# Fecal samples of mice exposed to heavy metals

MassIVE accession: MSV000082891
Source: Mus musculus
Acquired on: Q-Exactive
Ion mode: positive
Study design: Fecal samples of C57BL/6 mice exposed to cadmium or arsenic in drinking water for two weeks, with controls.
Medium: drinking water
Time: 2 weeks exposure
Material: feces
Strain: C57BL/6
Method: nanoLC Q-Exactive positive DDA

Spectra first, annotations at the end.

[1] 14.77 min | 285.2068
(67.055, 26) = C5H7+ | (69.071, 22) = C5H9+ | (79.055, 20) = C6H7+ | (81.071, 43) = C6H9+ | (83.086, 23) = C6H11+ | (91.055, 17) = C7H7+ | (93.071, 44) = C7H9+ | (95.086, 48) = C7H11+ | (97.066, 22) = C6H9O+ | (99.081, 20) = C6H11O+ | (107.086, 54) = C8H11+ | (109.102, 47) = C8H13+ | (111.081, 18) = C7H11O+ | (119.086, 23) = C9H11+ | (121.102, 100) = C9H13+ | (123.081, 30) = C8H11O+ | (125.097, 15) = C8H13O+ | (133.102, 35) = C10H13+ | (135.117, 57) = C10H15+ | (137.097, 29) = C9H13O+ | (147.117, 28) = C11H15+ | (149.097, 20) = C10H13O+ | (149.133, 20) = C11H17+ | (151.112, 18) = C10H15O+ | (203.180, 19) = C15H23+ | (213.165, 21) = C16H21+ | (231.175, 24) = C16H23O+ | (249.186, 97) = C16H25O2+
[2] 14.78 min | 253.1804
(69.071, 44) = C5H9+ | (71.050, 30) = C4H7O+ | (81.071, 63) = C6H9+ | (83.086, 45) = C6H11+ | (93.071, 37) = C7H9+ | (95.086, 71) = C7H11+ | (97.066, 34) = C6H9O+ | (105.071, 37) = C8H9+ | (107.086, 70) = C8H11+ | (109.102, 100) = C8H13+ | (119.086, 43) = C9H11+ | (121.102, 55) = C9H13+ | (123.081, 59) = C8H11O+ | (123.117, 45) = C9H15+ | (125.097, 31) = C8H13O+ | (133.102, 35) = C10H13+ | (135.081, 34) = C9H11O+ | (137.097, 67) = C9H13O+ | (147.117, 74) = C11H15+ | (149.097, 32) = C10H13O+ | (161.133, 40) = C12H17+ | (167.107, 84) = C10H15O2+ | (175.113, 43) = C12H15O+ | (177.092, 32) | (193.123, 33) = C12H17O2+ | (217.124, 32) | (235.134, 42) | (235.170, 41) = C15H23O2+
[3] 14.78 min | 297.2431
(57.071, 15) = C4H9+ | (67.055, 39) = C5H7+ | (69.071, 12) = C5H9+ | (81.071, 57) = C6H9+ | (83.086, 13) = C6H11+ | (85.102, 78) = C6H13+ | (93.071, 17) = C7H9+ | (95.086, 66) = C7H11+ | (97.102, 10) = C7H13+ | (99.081, 14) = C6H11O+ | (107.086, 20) = C8H11+ | (109.102, 30) = C8H13+ | (113.097, 100) = C7H13O+ | (121.102, 19) = C9H13+ | (123.081, 13) = C8H11O+ | (123.118, 17) = C9H15+ | (133.102, 40) = C10H13+ | (135.117, 15) = C10H15+ | (147.117, 16) = C11H15+ | (149.097, 11) = C10H13O+ | (149.133, 32) = C11H17+ | (151.112, 13) = C10H15O+ | (159.118, 12) = C12H15+ | (167.144, 16) = C11H19O+ | (173.133, 11) | (243.212, 13) = C18H27+ | (261.222, 14) = C18H29O+ | (279.233, 27) = C18H31O2+
[4] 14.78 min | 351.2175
(81.071, 25) = C6H9+ | (93.071, 17) = C7H9+ | (95.086, 34) = C7H11+ | (97.066, 15) = C6H9O+ | (101.061, 14) = C5H9O2+ | (105.070, 13) = C8H9+ | (107.086, 21) = C8H11+ | (109.066, 13) = C7H9O+ | (109.102, 26) = C8H13+ | (119.086, 17) = C9H11+ | (121.102, 20) = C9H13+ | (123.081, 30) = C8H11O+ | (125.097, 13) = C8H13O+ | (133.102, 18) = C10H13+ | (145.102, 13) = C11H13+ | (147.118, 16) = C11H15+ | (165.091, 13) = C10H13O2+ | (173.133, 13) = C13H17+ | (205.123, 14) = C13H17O2+ | (241.196, 54) = C18H25+ | (251.181, 16) = C19H23+ | (269.191, 100) = C19H25O+ | (287.202, 64) = C19H27O2+ | (297.187, 49) = C20H25O2+ | (305.130, 24) | (315.196, 68) = C20H27O3+ | (333.208, 13) = C20H29O4+ | (351.215, 49) = precursor
[5] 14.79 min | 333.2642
(67.055, 48) = C5H7+ | (69.071, 11) = C5H9+ | (81.071, 77) = C6H9+ | (83.086, 14) = C6H11+ | (85.102, 60) = C6H13+ | (93.071, 14) = C7H9+ | (95.086, 84) = C7H11+ | (99.081, 14) = C6H11O+ | (107.086, 14) = C8H11+ | (109.102, 38) = C8H13+ | (113.097, 100) = C7H13O+ | (121.102, 16) = C9H13+ | (123.117, 25) = C9H15+ | (133.102, 38) = C10H13+ | (135.117, 18) = C10H15+ | (137.133, 24) = C10H17+ | (147.117, 14) = C11H15+ | (149.133, 49) = C11H17+ | (151.112, 12) = C10H15O+ | (159.117, 18) | (161.133, 11) = C12H17+ | (167.144, 17) = C11H19O+ | (173.133, 13) = C13H17+ | (177.128, 15) | (195.139, 23) | (243.211, 16) = C18H27+ | (261.222, 22) = C18H29O+ | (279.233, 75) = C18H31O2+
[6] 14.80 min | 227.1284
(81.071, 17) = C6H9+ | (85.066, 8) = C5H9O+ | (93.071, 7) = C7H9+ | (95.086, 7) = C7H11+ | (97.066, 6) = C6H9O+ | (107.086, 10) = C8H11+ | (109.066, 85) = C7H9O+ | (109.102, 4) = C8H13+ | (111.045, 27) = C6H7O2+ | (113.060, 9) = C6H9O2+ | (119.086, 4) = C9H11+ | (121.102, 62) = C9H13+ | (123.081, 67) = C8H11O+ | (123.117, 17) = C9H15+ | (131.086, 4) = C10H11+ | (135.081, 10) = C9H11O+ | (135.117, 4) | (139.112, 30) = C9H15O+ | (141.092, 6) = C8H13O2+ | (145.102, 7) = C11H13+ | (149.097, 26) = C10H13O+ | (163.112, 13) = C11H15O+ | (167.107, 15) = C10H15O2+ | (169.087, 100) = C9H13O3+ | (173.097, 4) = C12H13O+ | (191.108, 16) = C12H15O2+ | (209.118, 7) = C12H17O3+ | (227.128, 5) = precursor
[7] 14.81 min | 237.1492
(57.071, 40) = C4H9+ | (81.071, 41) = C6H9+ | (93.071, 31) = C7H9+ | (95.086, 41) = C7H11+ | (107.086, 36) = C8H11+ | (109.066, 24) = C7H9O+ | (109.102, 28) = C8H13+ | (119.086, 23) = C9H11+ | (121.065, 22) = C8H9O+ | (121.102, 28) = C9H13+ | (123.081, 27) = C8H11O+ | (135.045, 34) | (135.117, 22) = C10H15+ | (137.097, 39) | (149.096, 22) = C10H13O+ | (159.117, 48) = C12H15+ | (161.060, 39) | (165.092, 22) | (173.133, 44) = C13H17+ | (177.092, 21) = C11H13O2+ | (177.128, 46) = C12H17O+ | (179.107, 59) = C11H15O2+ | (183.118, 25) = C14H15+ | (191.107, 35) = C12H15O2+ | (191.144, 39) = C13H19O+ | (201.128, 56) = C14H17O+ | (219.139, 100) = C14H19O2+ | (237.149, 69) = precursor
[8] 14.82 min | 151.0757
(55.055, 2) = C4H7+ | (57.071, 2) | (67.055, 12) = C5H7+ | (69.034, 1) | (69.071, 2) = C5H9+ | (79.055, 5) = C6H7+ | (81.035, 1) | (81.071, 18) = C6H9+ | (83.050, 1) | (89.061, 7) | (91.055, 6) = C7H7+ | (93.071, 10) = C7H9+ | (95.050, 5) = C6H7O+ | (95.086, 35) = C7H11+ | (105.071, 25) = C8H9+ | (107.086, 29) = C8H11+ | (109.066, 18) = C7H9O+ | (109.102, 22) | (123.045, 2) = C7H7O2+ | (123.081, 25) = C8H11O+ | (123.117, 10) | (133.065, 12) = C9H9O+ | (133.102, 9) | (151.076, 100) = precursor

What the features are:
1 (285.2068): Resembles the [M+H-H2O]+ spectrum of FA 18:2;O3 (m/z 311.2217); the precursor differs by -C2H2. Ion formula C16H29O4+. The formula is firmer than the structure.
2 (253.1804): Ion C15H25O3+, likely [M+H]+ of C15H24O3; structure open.
3 (297.2431): Ion C18H33O3+, likely [M+H]+ of C18H32O3; structure open.
4 (351.2175): The ion is C20H31O5+.
5 (333.2642): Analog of FA 18:1;O2; mass difference +18.0106, +H2O. That gives C18H37O5+. Probably water added: a hydrated form, or a less dehydrated ion of the same compound; the site is not known. The link is tentative.
6 (227.1284): The ion is C12H19O4+.
7 (237.1492): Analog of parthenolide (C=C1C(=O)OC2C1CCC(C)=CCCC1(C)OC21); mass difference -12.0000, -C. Ion C14H21O3+, neutral C14H20O3. The formula is firmer than the structure.
8 (151.0757): The ion is C9H11O2+.
